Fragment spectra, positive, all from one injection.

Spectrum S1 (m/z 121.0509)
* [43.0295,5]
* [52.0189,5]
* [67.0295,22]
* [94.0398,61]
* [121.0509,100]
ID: Neutral formula C5H4N4 ([M+H]+); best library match Purine, SMILES c12cncnc1[nH]cn2. Class: Organoheterocyclic compounds / Imidazopyrimidines.
Fragment ions: 52.0189 C3H2N+ (loss of C2H3N3); 67.0295 C3H3N2+ (loss of C2H2N2); 94.0398 C4H4N3+ (loss of HCN); 121.0509 C5H5N4+ precursor

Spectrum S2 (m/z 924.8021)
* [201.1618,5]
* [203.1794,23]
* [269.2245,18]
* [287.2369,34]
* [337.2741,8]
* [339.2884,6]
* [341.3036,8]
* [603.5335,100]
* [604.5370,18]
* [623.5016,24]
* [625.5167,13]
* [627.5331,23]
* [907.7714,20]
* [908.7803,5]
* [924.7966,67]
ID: Level 3: TG 56:6 | C59H102O6 | [M+NH4]+.
Fragment ions: 203.1794 C15H23+; 287.2369 C20H31O+; 337.2741 C21H37O3+; 339.2884 C21H39O3+; 341.3036 C21H41O3+; 603.5335 C39H71O4+; 623.5016 C41H67O4+; 625.5167 C41H69O4+; 627.5331 C41H71O4+; 907.7714 C59H103O6+ (loss of NH3); 924.7966 C59H106NO6+ precursor

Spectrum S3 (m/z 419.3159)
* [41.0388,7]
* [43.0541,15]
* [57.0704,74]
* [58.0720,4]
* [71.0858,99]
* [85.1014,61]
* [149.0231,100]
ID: [M+H]+ of Bis(3,5,5-trimethylhexyl) phthalate (C26H42O4); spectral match. c1cccc(C(=O)OCCC(C)CC(C)(C)C)c1C(=O)OCCC(C)CC(C)(C)C No standard was run, so an isomer is possible.
Fragment ions: 43.0541 C3H7+; 57.0704 C4H9+; 71.0858 C5H11+; 85.1014 C6H13+; 149.0231 C8H5O3+

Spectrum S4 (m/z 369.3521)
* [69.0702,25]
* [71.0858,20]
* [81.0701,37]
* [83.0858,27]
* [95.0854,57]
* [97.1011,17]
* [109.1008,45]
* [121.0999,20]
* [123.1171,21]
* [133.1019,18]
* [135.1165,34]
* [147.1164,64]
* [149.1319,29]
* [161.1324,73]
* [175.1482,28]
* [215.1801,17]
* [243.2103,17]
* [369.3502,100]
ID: Ion formula C27H45+; adduct and structure open. Likely class: Steroids and steroid derivatives. Confidence 1.00.
Fragment ions: 69.0702 C5H9+; 71.0858 C5H11+; 81.0701 C6H9+; 83.0858 C6H11+; 95.0854 C7H11+; 97.1011 C7H13+; 109.1008 C8H13+; 123.1171 C9H15+; 133.1019 C10H13+; 135.1165 C10H15+; 147.1164 C11H15+; 149.1319 C11H17+; 161.1324 C12H17+; 175.1482 C13H19+ (loss of C14H26); 215.1801 C16H23+ (loss of C11H22); 243.2103 C18H27+ (loss of C9H18); 369.3502 C27H45+ precursor

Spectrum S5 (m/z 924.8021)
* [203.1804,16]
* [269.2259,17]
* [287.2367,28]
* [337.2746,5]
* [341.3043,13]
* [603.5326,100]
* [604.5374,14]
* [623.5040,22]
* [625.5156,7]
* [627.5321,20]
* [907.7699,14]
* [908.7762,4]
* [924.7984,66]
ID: triacylglycerol; TG 56:6; C59H102O6; [M+NH4]+.
Fragment ions: 269.2259 C20H29+; 287.2367 C20H31O+; 337.2746 C21H37O3+; 341.3043 C21H41O3+; 603.5326 C39H71O4+; 623.5040 C41H67O4+; 625.5156 C41H69O4+; 627.5321 C41H71O4+; 907.7699 C59H103O6+ (loss of NH3); 924.7984 C59H106NO6+ precursor

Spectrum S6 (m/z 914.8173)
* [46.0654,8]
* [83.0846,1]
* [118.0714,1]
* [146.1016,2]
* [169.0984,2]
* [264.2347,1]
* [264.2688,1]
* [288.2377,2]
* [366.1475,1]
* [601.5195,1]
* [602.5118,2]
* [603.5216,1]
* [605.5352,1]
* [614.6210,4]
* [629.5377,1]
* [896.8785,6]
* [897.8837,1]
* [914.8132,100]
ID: Ion formula C58H108NO6+; adduct and structure open. Likely class: Glycerolipids. Confidence 0.95.
Fragment ions: 83.0846 C6H11+; 264.2688 C18H34N+; 601.5195 C39H69O4+; 602.5118 C38H68NO4+; 603.5216 C38H69NO4+•; 605.5352 C38H71NO4+•; 614.6210 C42H80NO+; 629.5377 C40H71NO4+•; 914.8132 C58H108NO6+ precursor

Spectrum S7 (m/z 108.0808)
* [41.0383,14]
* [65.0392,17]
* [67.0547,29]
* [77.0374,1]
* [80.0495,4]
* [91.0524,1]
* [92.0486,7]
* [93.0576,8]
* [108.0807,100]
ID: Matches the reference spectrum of 2,6-Dimethylpyridine. Formula C7H9N, ion [M+H]+, structure Cc1cccc(C)n1.
Fragment ions: 41.0383 C3H5+ (loss of C4H5N); 65.0392 C5H5+ (loss of C2H5N); 67.0547 C5H7+ (loss of C2H3N); 80.0495 C5H6N+ (loss of C2H4); 92.0486 C6H6N+ (loss of CH4); 93.0576 C6H7N+•; 108.0807 C7H10N+ precursor

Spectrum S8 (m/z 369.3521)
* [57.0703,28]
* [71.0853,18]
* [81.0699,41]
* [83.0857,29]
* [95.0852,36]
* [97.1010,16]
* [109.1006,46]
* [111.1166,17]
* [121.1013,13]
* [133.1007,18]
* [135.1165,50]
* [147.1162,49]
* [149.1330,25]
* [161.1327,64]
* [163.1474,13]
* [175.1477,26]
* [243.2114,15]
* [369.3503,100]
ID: Ion formula C27H45+; adduct and structure open. Likely class: Steroids and steroid derivatives. Confidence 1.00.
Fragment ions: 57.0703 C4H9+; 71.0853 C5H11+; 81.0699 C6H9+; 83.0857 C6H11+; 95.0852 C7H11+; 97.1010 C7H13+; 109.1006 C8H13+; 111.1166 C8H15+; 121.1013 C9H13+; 133.1007 C10H13+; 135.1165 C10H15+; 147.1162 C11H15+; 149.1330 C11H17+; 161.1327 C12H17+; 163.1474 C12H19+; 175.1477 C13H19+ (loss of C14H26); 243.2114 C18H27+ (loss of C9H18); 369.3503 C27H45+ precursor

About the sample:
Sample origin: Homo sapiens
MS platform: 6545 Q-TOF LC/MS
Dose: 10 uL injection
Study: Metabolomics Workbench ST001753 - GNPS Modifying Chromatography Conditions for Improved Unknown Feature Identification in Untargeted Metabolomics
Keywords: GNPS
Accession: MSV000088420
